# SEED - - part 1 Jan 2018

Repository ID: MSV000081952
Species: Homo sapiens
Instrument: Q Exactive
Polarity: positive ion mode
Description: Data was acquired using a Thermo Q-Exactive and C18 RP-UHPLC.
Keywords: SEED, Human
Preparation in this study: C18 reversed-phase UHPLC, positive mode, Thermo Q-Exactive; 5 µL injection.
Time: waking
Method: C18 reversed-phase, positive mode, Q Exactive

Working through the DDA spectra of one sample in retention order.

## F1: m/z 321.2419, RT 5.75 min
very strong (above 70% of base peak):
321.2411 [C20H33O3+ (precursor)]
strong (30-70%):
69.0701 [C5H9+] 81.0700 [C6H9+] 93.0699 [C7H9+] 121.1010 [C9H13+]
medium (10-30%):
55.0547 [C4H7+] 67.0546 [C5H7+] 79.0543 [C6H7+] 81.0336 83.0492 [C5H7O+] 95.0490 [C6H7O+] 95.0852 [C7H11+] 97.0647 [C6H9O+] 105.0697 [C8H9+] 107.0489 [C7H7O+] 119.0855 [C9H11+] 131.0858 [C10H11+] 135.1167 [C10H15+] 139.1116 [C9H15O+] 145.1011 [C11H13+] 147.1170 [C11H15+] 149.0958 [C10H13O+] 163.1119 [C11H15O+] 173.0960 [C12H13O+] 303.2310
weak (below 10%):
91.0543 [C7H7+] 107.0856 [C8H11+] 155.0855
Result: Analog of Dihydrotestosterone (CC12CCC3C(CCC4CC(=O)CCC43C)C1CCC2O); mass difference +30.0106, +CH2O. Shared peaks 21, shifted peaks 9. Likely C20H32O3, observed as [M+H]+. The link is tentative.

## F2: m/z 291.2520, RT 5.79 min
very strong (above 70% of base peak):
71.0858 [C5H11+]
strong (30-70%):
57.0703 [C4H9+] 85.1012 [C6H13+] 89.0597
medium (10-30%):
151.0966 [C6H15O4+]
weak (below 10%):
78.8877 133.0856
Result: Composition C16H35O4+; not identified further. Estimated probability 1.00.

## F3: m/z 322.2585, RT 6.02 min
very strong (above 70% of base peak):
85.1013 [C6H13+] 103.0390 [C4H7O3+] 103.0752 [C5H11O2+]
strong (30-70%):
57.0703 [C4H9+] 71.0857 [C5H11+] 87.0439 [C4H7O2+] 107.0703 [C4H11O3+] 119.0701 [C5H11O3+] 147.0649 [C6H11O4+] 165.0758 [C6H13O5+]
medium (10-30%):
59.0495 [C3H7O+] 89.0596 [C4H9O2+]
weak (below 10%):
83.0857 [C6H11+] 91.9277 121.0857 [C5H13O3+] 171.7861 203.9722 208.2547 305.2346
Result: Likely formula C16H32O5 ([M+NH4]+, ion C16H36NO5+). Estimated probability 0.98.
Structure candidates for C16H32O5 [M+NH4]+, most likely first: 2-[2-(2-decoxyethoxy)ethoxy]acetic acid, CCCCCCCCCCOCCOCCOCC(=O)O (in silico), p=0.13 | not listed, p=0.87

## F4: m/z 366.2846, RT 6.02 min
very strong (above 70% of base peak):
85.1012 [C6H13+] 89.0597 [C4H9O2+] 155.0700 [C8H11O3+]
strong (30-70%):
57.0704 [C4H9+] 59.0496 [C3H7O+] 71.0858 [C5H11+] 87.0441 [C4H7O2+] 99.0441 [C5H7O2+] 103.0388 [C4H7O3+] 133.0857 [C6H13O3+] 141.0546 [C7H9O3+] 163.0962 [C7H15O4+] 191.0911 [C8H15O5+] 209.1013 [C8H17O6+]
medium (10-30%):
85.0284 [C4H5O2+] 90.9764 95.0490 [C6H7O+] 103.0753 [C5H11O2+] 109.0284 [C6H5O2+] 125.0595 [C7H9O2+] 147.1018 [C7H15O3+]
weak (below 10%):
77.0598 [C3H9O2+] 83.0857 [C6H11+] 107.0703 [C4H11O3+] 127.0389 [C6H7O3+] 127.0752 [C7H11O2+] 159.0646 [C7H11O4+] 349.2599 [C18H37O6+ (loss of NH3)]
Result: Likely formula C18H36O6 ([M+NH4]+, ion C18H40NO6+). Estimated probability 0.83.

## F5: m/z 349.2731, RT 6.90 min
very strong (above 70% of base peak):
349.2734 [C22H37O3+ (precursor)]
medium (10-30%):
89.0596 123.0804 [C8H11O+] 293.2121 [C18H29O3+ (loss of C4H8)]
weak (below 10%):
57.0704 [C4H9+] 71.0856 [C5H11+]
Result: Composition C22H37O3+; not identified further. Estimated probability 0.91.

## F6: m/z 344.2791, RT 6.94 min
very strong (above 70% of base peak):
60.0448 [C2H6NO+]
strong (30-70%):
104.0342 [C3H6NO3+] 265.2524 [C18H33O+ (loss of CH5NO3)]
medium (10-30%):
67.0545 [C5H7+] 81.0700 [C6H9+] 95.0853 [C7H11+] 282.2786 [C18H36NO+ (loss of CH2O3)] 300.2900 [C18H38NO2+ (loss of CO2)]
weak (below 10%):
62.0652 74.9983 109.1011 [C8H13+] 162.0137 309.0314 325.6872
Result: Best ion formula, uncertain: C19H38NO4+. Estimated probability 0.85.

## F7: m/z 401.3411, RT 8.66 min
very strong (above 70% of base peak):
401.3409 [C27H45O2+ (precursor)]
medium (10-30%):
95.0856 [C7H11+]
weak (below 10%):
62.0730 71.0075 81.0702 [C6H9+] 109.1019 [C8H13+] 117.9595 362.8691 365.3204 [C27H41+ (loss of 2 H2O)] 383.3309 [C27H43O+ (loss of H2O)]
Result: Likely formula C27H44O2 ([M+H]+, ion C27H45O2+). Class: Steroids and steroid derivatives. Estimated probability 0.95.
Structure candidates for C27H44O2 [M+H]+, most likely first: alfacalcidol, C=C1C(=CC=C2CCCC3(C)C2CCC3C(C)CCCC(C)C)CC(O)CC1O, p=0.30 | 7-Oxocholesterol, CC(C)CCCC(C)C1CCC2C3C(=O)C=C4CC(O)CCC4(C)C3CCC12C, p=0.10 | cholesta-5,7-dien-3beta,4beta-diol, CC(C)CCCC(C)C1CCC2C3=CC=C4C(O)C(O)CCC4(C)C3CCC21C, p=0.06 | CC(C)CCCC(C)C1CCC2C3C(C=O)=C4CC(O)CCC4(C)C3CCC12C, p=0.05 | CC(C)CCCC(C)C1CCC2C3C=CC45OC4C(O)CCC5(C)C3CCC12C, p=0.04 | not listed, p=0.45

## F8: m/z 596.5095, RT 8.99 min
very strong (above 70% of base peak):
89.0597
strong (30-70%):
133.0860
medium (10-30%):
57.0703 [C4H9+] 71.0859 [C5H11+] 85.1013 [C6H13+] 177.1123
weak (below 10%):
73.0653 [C4H9O+] 91.9230 97.1009 99.1169 117.0904 201.0239 285.7483 439.4344 536.7589 539.2465 571.2074 579.4863
Result: Likely formula C32H66O8 ([M+NH4]+, ion C32H70NO8+). Estimated probability 0.96.
Structure candidates for C32H66O8 [M+NH4]+, most likely first: CCCCCCCCCCCCCCCCCCOCCOCCOCCOCCOCCOCCOCCO, p=0.51 | not listed, p=0.49

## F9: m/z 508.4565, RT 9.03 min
very strong (above 70% of base peak):
89.0598
strong (30-70%):
133.0859
medium (10-30%):
57.0705 [C4H9+] 71.0857 [C5H11+] 85.1011 [C6H13+] 239.1490 [C10H23O6+] 491.4296 [C28H59O6+ (loss of NH3)]
weak (below 10%):
73.0651 83.0856 [C6H11+] 95.9239 177.1129 184.2292 195.1214 347.9974
Result: Likely formula C28H58O6 ([M+NH4]+, ion C28H62NO6+). Estimated probability 0.92.
Structure candidates for C28H58O6 [M+NH4]+, most likely first: 2-[2-[2-[2-(2-octadecoxyethoxy)ethoxy]ethoxy]ethoxy]ethanol, CCCCCCCCCCCCCCCCCCOCCOCCOCCOCCOCCO, p=0.49 | not listed, p=0.51

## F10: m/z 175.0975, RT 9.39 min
very strong (above 70% of base peak):
175.0987 [C9H11N4+ (precursor)]
medium (10-30%):
134.0709 [C7H8N3+ (loss of C2H3N)] 151.9404
weak (below 10%):
50.9017 107.9668 133.0754 [C8H9N2+ (loss of CH2N2)] 145.9271 148.0870 [C8H10N3+ (loss of HCN)] 158.0720 [C9H8N3+ (loss of NH3)] 168.9346
Result: Composition C9H11N4+; not identified further. Estimated probability 0.96.
